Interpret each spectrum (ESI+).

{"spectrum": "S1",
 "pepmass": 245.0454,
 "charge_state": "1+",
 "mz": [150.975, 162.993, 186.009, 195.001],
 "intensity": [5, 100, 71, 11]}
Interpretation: Unassigned. RT 353 s.

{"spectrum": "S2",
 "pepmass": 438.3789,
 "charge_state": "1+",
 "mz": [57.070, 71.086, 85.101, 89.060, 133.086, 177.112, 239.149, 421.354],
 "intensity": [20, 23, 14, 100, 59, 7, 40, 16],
 "ion": ["C4H9+", "C5H11+", "C6H13+", "", "", "", "C10H23O6+", "C23H49O6+ (NH3 lost)"]}
Interpretation: Ion C23H52NO6+, likely [M+NH4]+ of C23H48O6; structure open. Likely class: Organooxygen compounds. RT 645 s.
Candidates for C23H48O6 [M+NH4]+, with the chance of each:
  2-[2-[2-[2-(2-tridecoxyethoxy)ethoxy]ethoxy]ethoxy]ethanol, CCCCCCCCCCCCCOCCOCCOCCOCCOCCO 0.30
  not listed 0.70

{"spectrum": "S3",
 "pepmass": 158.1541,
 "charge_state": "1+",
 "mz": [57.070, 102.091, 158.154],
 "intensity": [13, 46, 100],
 "ion": ["C4H9+", "C5H12NO+ (C4H8 lost)", "C9H20NO+ precursor"]}
Interpretation: Ion C9H20NO+, likely [M+H]+ of C9H19NO; structure open. RT 664 s.
Candidates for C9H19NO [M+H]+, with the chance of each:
  N-tert-butyl-2,2-dimethylpropanamide, CC(C)(C)NC(=O)C(C)(C)C 0.16
  3-(tert-butylamino)pentan-2-one, CCC(NC(C)(C)C)C(C)=O 0.06
  N,N-dibutylformamide, CCCCN(C=O)CCCC 0.06
  not listed 0.72

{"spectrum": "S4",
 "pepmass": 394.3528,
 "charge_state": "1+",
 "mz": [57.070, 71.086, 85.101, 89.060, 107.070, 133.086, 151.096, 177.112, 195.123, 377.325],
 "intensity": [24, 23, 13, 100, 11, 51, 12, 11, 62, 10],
 "ion": ["C4H9+", "C5H11+", "C6H13+", "", "C4H11O3+", "", "C6H15O4+", "", "C8H19O5+", "C21H45O5+ (NH3 lost)"]}
Interpretation: Ion C21H48NO5+, likely [M+NH4]+ of C21H44O5; structure open. RT 643 s.
Candidates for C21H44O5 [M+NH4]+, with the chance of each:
  2-[2-[2-(2-tridecoxyethoxy)ethoxy]ethoxy]ethanol, CCCCCCCCCCCCCOCCOCCOCCOCCO 0.30
  2-[2-[2-[2-(11-methyldodecoxy)ethoxy]ethoxy]ethoxy]ethanol, CC(C)CCCCCCCCCCOCCOCCOCCOCCO 0.05
  not listed 0.65

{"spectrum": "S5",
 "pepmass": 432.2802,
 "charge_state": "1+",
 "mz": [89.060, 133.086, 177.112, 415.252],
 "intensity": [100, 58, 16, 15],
 "ion": ["C4H9O2+", "C6H13O3+", "C8H17O4+", "C18H39O10+ (NH3 lost)"]}
Interpretation: [M+NH4]+ of C18H38O10: Nonaethylene glycol, OCCOCCOCCOCCOCCOCCOCCOCCOCCO, or an isomer much like it. RT 596 s.
Candidates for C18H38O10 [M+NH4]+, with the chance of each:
  Nonaethylene glycol, OCCOCCOCCOCCOCCOCCOCCOCCOCCO 0.44
  not listed 0.56

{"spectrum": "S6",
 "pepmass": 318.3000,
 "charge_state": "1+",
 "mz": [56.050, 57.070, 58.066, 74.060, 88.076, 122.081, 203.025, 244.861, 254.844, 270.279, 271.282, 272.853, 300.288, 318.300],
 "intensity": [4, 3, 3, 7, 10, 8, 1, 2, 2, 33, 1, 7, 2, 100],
 "ion": ["C3H6N+", "C4H9+", "C3H8N+", "C3H8NO+", "C4H10NO+", "C4H12NO3+", "", "", "", "C17H36NO+ (CH4O2 lost)", "", "", "C18H38NO2+ (H2O lost)", "C18H40NO3+ precursor"]}
Interpretation: The ion is C18H40NO3+. RT 635 s.

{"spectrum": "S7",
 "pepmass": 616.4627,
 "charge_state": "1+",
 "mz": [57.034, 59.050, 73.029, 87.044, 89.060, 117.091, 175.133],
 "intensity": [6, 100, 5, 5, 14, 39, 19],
 "ion": ["C3H5O+", "C3H7O+", "C3H5O2+", "C4H7O2+", "C4H9O2+", "C6H13O2+", "C9H19O3+"]}
Interpretation: [M+NH4]+ of C30H62O11: PPG (10), CC(O)COC(C)COC(C)COC(C)COC(C)COC(C)COC(C)COC(C)COC(C)COC(C)CO, or an isomer much like it. RT 624 s.
Candidates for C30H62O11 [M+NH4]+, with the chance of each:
  PPG (10), CC(O)COC(C)COC(C)COC(C)COC(C)COC(C)COC(C)COC(C)COC(C)COC(C)CO 0.40
  CC(O)COC(C)COC(C)COC(C)COC(C)COCC(C)OCC(C)OCC(C)OCC(C)OCC(C)O 0.06
  not listed 0.54

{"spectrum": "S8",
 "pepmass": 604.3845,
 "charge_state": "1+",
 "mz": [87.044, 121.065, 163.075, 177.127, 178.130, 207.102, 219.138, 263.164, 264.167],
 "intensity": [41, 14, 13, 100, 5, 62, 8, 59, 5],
 "ion": ["C4H7O2+", "C8H9O+", "C10H11O2+", "C12H17O+", "", "C12H15O3+", "C14H19O2+", "C16H23O3+", ""]}
Interpretation: [M+NH4]+ of C34H50O8: Cc1cc(CCC(=O)OCCOCCOCCOC(=O)CCc2cc(C)c(O)c(C(C)(C)C)c2)cc(C(C)(C)C)c1O, or an isomer much like it. RT 646 s.
Candidates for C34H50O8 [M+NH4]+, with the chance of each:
  Cc1cc(CCC(=O)OCCOCCOCCOC(=O)CCc2cc(C)c(O)c(C(C)(C)C)c2)cc(C(C)(C)C)c1O 0.43
  not listed 0.57

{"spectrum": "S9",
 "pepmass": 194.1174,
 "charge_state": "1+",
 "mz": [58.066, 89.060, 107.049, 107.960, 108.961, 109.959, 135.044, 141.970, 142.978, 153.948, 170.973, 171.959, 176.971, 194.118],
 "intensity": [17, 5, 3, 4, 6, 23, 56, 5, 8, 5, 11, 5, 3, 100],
 "ion": ["C3H8N+", "", "C7H7O+ (C4H9NO lost)", "", "", "", "C8H7O2+ (C3H9N lost)", "", "", "", "", "", "", "C11H16NO2+ precursor"]}
Interpretation: The ion is C11H16NO2+. RT 489 s.
Candidates, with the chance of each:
  4-[2-(methylamino)propyl]benzoic acid, CNC(C)Cc1ccc(C(=O)O)cc1 as [M+H]+ 0.06
  3,4-Methylenedioxy-N-methylamphetamine (MDMA), CNC(C)Cc1ccc2c(c1)OCO2 as [M+H]+ 0.06
  (4-carboxyphenyl)methyl-trimethylazanium, C[N+](C)(C)Cc1ccc(C(=O)O)cc1 as [M]+ 0.05
  not listed 0.83

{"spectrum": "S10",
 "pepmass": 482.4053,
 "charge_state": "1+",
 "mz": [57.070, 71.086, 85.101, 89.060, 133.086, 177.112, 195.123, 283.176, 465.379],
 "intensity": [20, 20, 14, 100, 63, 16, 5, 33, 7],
 "ion": ["C4H9+", "C5H11+", "C6H13+", "", "", "", "C8H19O5+", "C12H27O7+", "C25H53O7+ (NH3 lost)"]}
Interpretation: Ion C25H56NO7+, likely [M+NH4]+ of C25H52O7; structure open. Likely class: Organooxygen compounds. RT 644 s.
Candidates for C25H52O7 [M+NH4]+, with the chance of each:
  CCCCCCCCCCCCCOCCOCCOCCOCCOCCOCCO 0.30
  CC(C)CCCCCCCCCCOCCOCCOCCOCCOCCOCCO 0.11
  not listed 0.59

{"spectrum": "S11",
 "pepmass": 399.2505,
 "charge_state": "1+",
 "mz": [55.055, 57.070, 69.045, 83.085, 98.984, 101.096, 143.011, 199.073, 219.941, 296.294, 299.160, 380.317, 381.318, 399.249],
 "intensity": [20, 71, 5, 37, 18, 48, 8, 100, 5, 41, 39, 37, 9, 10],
 "ion": ["C4H7+", "C4H9+", "", "C6H11+", "H4O4P+", "C6H13O+", "C2H8O5P+", "C6H16O5P+", "", "", "C12H28O6P+", "", "", "C18H40O7P+ precursor"]}
Interpretation: [M+H]+ of C18H39O7P: Tri(butoxyethyl)phosphate, CCCCOCCOP(=O)(OCCOCCCC)OCCOCCCC, or an isomer much like it. RT 636 s.
Candidates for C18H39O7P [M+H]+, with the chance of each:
  Tri(butoxyethyl)phosphate, CCCCOCCOP(=O)(OCCOCCCC)OCCOCCCC 0.47
  not listed 0.53

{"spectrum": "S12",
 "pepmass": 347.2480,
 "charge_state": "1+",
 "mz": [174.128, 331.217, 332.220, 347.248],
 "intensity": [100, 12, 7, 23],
 "ion": ["C12H16N+", "C23H27N2+ (CH4 lost)", "", "C24H31N2+ precursor"]}
Interpretation: The ion is C24H31N2+. RT 638 s.

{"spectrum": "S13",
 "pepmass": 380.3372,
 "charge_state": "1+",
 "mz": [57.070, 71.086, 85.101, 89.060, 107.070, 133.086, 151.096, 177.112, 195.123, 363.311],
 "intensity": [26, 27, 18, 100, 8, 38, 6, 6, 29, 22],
 "ion": ["C4H9+", "C5H11+", "C6H13+", "", "C4H11O3+", "", "C6H15O4+", "", "C8H19O5+", "C20H43O5+ (NH3 lost)"]}
Interpretation: [M+NH4]+ of C20H42O5: 3,6,9,12-Tetraoxatetracosan-1-ol, CCCCCCCCCCCCOCCOCCOCCOCCO, or an isomer much like it. Likely class: Organooxygen compounds. RT 641 s.
Candidates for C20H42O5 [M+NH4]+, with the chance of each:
  3,6,9,12-Tetraoxatetracosan-1-ol, CCCCCCCCCCCCOCCOCCOCCOCCO 0.45
  2-[2-[2-[2-(5-methylundecoxy)ethoxy]ethoxy]ethoxy]ethanol, CCCCCCC(C)CCCCOCCOCCOCCOCCO 0.05
  not listed 0.50

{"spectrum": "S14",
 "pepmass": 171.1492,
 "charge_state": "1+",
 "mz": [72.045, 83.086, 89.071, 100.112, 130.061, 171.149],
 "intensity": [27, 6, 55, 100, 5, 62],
 "ion": ["C3H6NO+ (C6H13N lost)", "C6H11+ (C3H8N2O lost)", "C3H9N2O+ (C6H10 lost)", "C6H14N+ (C3H5NO lost)", "", "C9H19N2O+ precursor"]}
Interpretation: Ion C9H19N2O+, likely [M+H]+ of C9H18N2O; structure open. RT 641 s.

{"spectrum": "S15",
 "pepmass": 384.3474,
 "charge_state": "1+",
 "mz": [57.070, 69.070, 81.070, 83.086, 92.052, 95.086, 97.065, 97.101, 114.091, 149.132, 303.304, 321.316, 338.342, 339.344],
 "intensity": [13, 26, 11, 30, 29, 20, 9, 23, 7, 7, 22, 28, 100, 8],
 "ion": ["C4H9+", "C5H9+", "C6H9+", "C6H11+", "", "C7H11+", "C6H9O+", "C7H13+", "C6H12NO+", "C11H17+", "C22H39+ (CH7NO3 lost)", "C22H41O+ (CH5NO2 lost)", "C22H44NO+ (CH2O2 lost)", ""]}
Interpretation: Ion C23H46NO3+, likely [M+H]+ of C23H45NO3; structure open. RT 650 s.

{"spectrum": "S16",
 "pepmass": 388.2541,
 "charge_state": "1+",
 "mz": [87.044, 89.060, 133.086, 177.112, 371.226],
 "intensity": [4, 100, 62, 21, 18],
 "ion": ["C4H7O2+", "C4H9O2+", "C6H13O3+", "C8H17O4+", "C16H35O9+ (NH3 lost)"]}
Interpretation: [M+NH4]+ of C16H34O9: Octaethylene glycol, OCCOCCOCCOCCOCCOCCOCCOCCO, or an isomer much like it. RT 595 s.
Candidates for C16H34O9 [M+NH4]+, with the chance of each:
  Octaethylene glycol, OCCOCCOCCOCCOCCOCCOCCOCCO 0.45
  not listed 0.55

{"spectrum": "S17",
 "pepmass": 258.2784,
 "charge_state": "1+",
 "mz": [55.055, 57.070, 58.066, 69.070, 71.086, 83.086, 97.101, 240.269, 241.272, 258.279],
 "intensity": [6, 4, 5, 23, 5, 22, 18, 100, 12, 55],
 "ion": ["C4H7+", "C4H9+", "C3H8N+", "C5H9+", "C5H11+", "C6H11+", "C7H13+", "C16H34N+ (H2O lost)", "", "C16H36NO+ precursor"]}
Interpretation: Ion C16H36NO+, likely [M+H]+ of C16H35NO; structure open. RT 617 s.
Candidates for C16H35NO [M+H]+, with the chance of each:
  1-aminohexadecan-2-ol, CCCCCCCCCCCCCCC(O)CN 0.22
  CCCCCCCCCCCCC(O)CCCN (in silico) 0.03
  not listed 0.75

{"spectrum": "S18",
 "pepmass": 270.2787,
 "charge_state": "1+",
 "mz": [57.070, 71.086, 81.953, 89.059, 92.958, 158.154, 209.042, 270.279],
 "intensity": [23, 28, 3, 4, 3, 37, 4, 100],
 "ion": ["C4H9+", "C5H11+", "", "", "", "C9H20NO+", "", "C17H36NO+ precursor"]}
Interpretation: Ion C17H36NO+, likely [M+H]+ of C17H35NO; structure open. RT 647 s.
Candidates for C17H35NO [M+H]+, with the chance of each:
  N,N-bis(2-ethylhexyl)formamide, CCCCC(CC)CN(C=O)CC(CC)CCCC 0.22
  N,N-dioctylformamide, CCCCCCCCN(C=O)CCCCCCCC 0.06
  N-octylnonanamide, CCCCCCCCNC(=O)CCCCCCCC 0.04
  not listed 0.68

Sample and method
Acquired on: Q Exactive
Sample metadata: method: Kinetex 1.7 um C18; run type: blank
Data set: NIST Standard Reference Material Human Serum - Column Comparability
Keywords: GNPS, NIST, Serum, Chromatography
